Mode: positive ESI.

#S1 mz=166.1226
over 25%: m/z 84.0450 [C4H6NO+ (C6H10 lost)] 166.1227 [C10H16NO+ precursor]
5 to 25%: m/z 83.0861 [C6H11+ (C4H5NO lost)]
Ion formula C10H16NO+; adduct and structure open. tR 844 s.

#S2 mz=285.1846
over 25%: m/z 95.0497 [C6H7O+ (C13H18O lost)] 119.0857 [C9H11+ (C10H14O2 lost)] 131.0856 [C10H11+ (C9H14O2 lost)] 133.1013 149.0963 159.1169 [C12H15+ (C7H10O2 lost)] 183.1167 [C14H15+ (C5H10O2 lost)] 201.1277 [C14H17O+ (C5H8O lost)] 285.1847 [C19H25O2+ precursor]
5 to 25%: m/z 107.0861 [C8H11+ (C11H14O2 lost)] 123.0805 161.0964 [C11H13O+ (C8H12O lost)] 173.1326 [C13H17+ (C6H8O2 lost)] 189.1274 [C13H17O+ (C6H8O lost)]
Ion formula C19H25O2+; adduct and structure open. tR 844 s.

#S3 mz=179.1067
over 25%: m/z 95.0497 [C6H7O+ (C5H8O lost)] 105.0703 [C8H9+ (C3H6O2 lost)] 119.0859 [C9H11+ (C2H4O2 lost)] 121.0651 [C8H9O+ (C3H6O lost)] 133.0650 [C9H9O+ (C2H6O lost)] 133.1013 137.0962 [C9H13O+ (C2H2O lost)] 161.0598 161.0962 [C11H13O+ (H2O lost)] 179.1061 [C11H15O2+ precursor]
5 to 25%: m/z 107.0860 [C8H11+ (C3H4O2 lost)] 109.0652 [C7H9O+ (C4H6O lost)] 151.0755 [C9H11O2+ (C2H4 lost)] 151.1119 [C10H15O+ (CO lost)]
Ion formula C11H15O2+; adduct and structure open. tR 845 s.

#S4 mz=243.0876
over 25%: m/z 243.0874 [C12H11N4O2+ precursor]
5 to 25%: m/z 172.0868 [C10H10N3+ (C2HNO2 lost)] 216.0766 [C11H10N3O2+ (HCN lost)]
up to 5%: m/z 145.0759 170.0711 174.1026 190.0973 198.0659 [C11H8N3O+ (CH3NO lost)] 200.0817 [C11H10N3O+ (HNCO lost)] 218.0923
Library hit: lumichrome; C12H10N4O2; [M+H]+; Cc1cc2nc3[nH]c(=O)[nH]c(=O)c3nc2cc1C. tR 845 s.

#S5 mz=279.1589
over 25%: m/z 99.0446 [C5H7O2+ (C11H16O2 lost)] 149.0234 [C8H5O3+ (C8H18O lost)] 219.0571 261.1482 [C16H21O3+ (H2O lost)]
5 to 25%: m/z 159.0806 [C11H11O+ (C5H12O3 lost)] 161.0962 [C11H13O+ (C5H10O3 lost)] 165.0909 [C10H13O2+ (C6H10O2 lost)] 175.1117 [C12H15O+ (C4H8O3 lost)] 201.1273 [C14H17O+ (C2H6O3 lost)] 203.1069 [C13H15O2+ (C3H8O2 lost)] 215.1427 [C15H19O+ (CH2O2 + H2O lost)] 219.1372 [C14H19O2+ (C2H4O2 lost)] 243.1380 [C16H19O2+ (2 H2O lost)] 279.1557
C16H23O4+; most likely C16H22O4 as [M+H]+. No structure assigned. tR 846 s.
Chance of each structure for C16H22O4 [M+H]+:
  Dibutyl phthalate, CCCCOC(=O)c1ccccc1C(=O)OCCCC (16%)
  something else (84%)

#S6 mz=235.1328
over 25%: m/z 123.0806 151.0754 [C9H11O2+ (C5H8O lost)] 175.1118 [C12H15O+ (C2H4O2 lost)] 189.1272 [C13H17O+ (CH2O2 lost)] 217.1221 [C14H17O2+ (H2O lost)] 235.1330 [C14H19O3+ precursor]
5 to 25%: m/z 83.0497 [C5H7O+ (C9H12O2 lost)] 105.0704 [C8H9+ (C6H10O3 lost)] 147.0804 [C10H11O+ (C4H8O2 lost)] 161.0962 [C11H13O+ (C3H6O2 lost)] 179.0703 179.1064 [C11H15O2+ (C3H4O lost)] 189.0906 [C12H13O2+ (C2H6O lost)] 193.1227 [C12H17O2+ (C2H2O lost)]
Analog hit: artemisinin | CC1CCC2C(C)C(=O)OC3OC4(C)CCC1C32OO4 | [M+H-2H2O]+ | delta -12.0000 | -C. (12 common, 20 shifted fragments) That gives C14H19O3+. The link is tentative. tR 846 s.

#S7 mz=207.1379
over 25%: m/z 105.0703 [C8H9+ (C5H10O2 lost)] 119.0859 [C9H11+ (C4H8O2 lost)] 123.0807 147.0806 [C10H11O+ (C3H8O lost)] 147.1169 [C11H15+ (C2H4O2 lost)] 149.0962 161.0963 [C11H13O+ (C2H6O lost)] 189.1276 [C13H17O+ (H2O lost)] 207.1377 [C13H19O2+ precursor]
5 to 25%: m/z 107.0860 [C8H11+ (C5H8O2 lost)] 109.0652 [C7H9O+ (C6H10O lost)] 137.0961 [C9H13O+ (C4H6O lost)] 165.1277 [C11H17O+ (C2H2O lost)] 189.0909
Ion formula C13H19O2+; adduct and structure open. tR 847 s.

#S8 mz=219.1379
over 25%: m/z 95.0497 [C6H7O+ (C8H12O lost)] 107.0859 [C8H11+ (C6H8O2 lost)] 109.0652 [C7H9O+ (C7H10O lost)] 135.0806 141.0004 145.1012 163.0754 [C10H11O2+ (C4H8 lost)] 173.0961 [C12H13O+ (C2H6O lost)] 173.1325 [C13H17+ (CH2O2 lost)] 175.1059 191.1433 [C13H19O+ (CO lost)] 219.1396 [C14H19O2+ precursor]
5 to 25%: m/z 159.1169 [C12H15+ (C2H4O2 lost)] 177.0906 [C11H13O2+ (C3H6 lost)]
Ion formula C14H19O2+; adduct and structure open. tR 847 s.

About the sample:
Source given for the study: Bacillariophyta
Acquired on: Q Exactive
Preparation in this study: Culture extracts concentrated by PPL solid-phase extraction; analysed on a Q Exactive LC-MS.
Extract: PPL solid-phase extraction
Study: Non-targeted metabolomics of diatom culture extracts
Keywords: Diatom, Exometabolome, Environmental Metabolomics
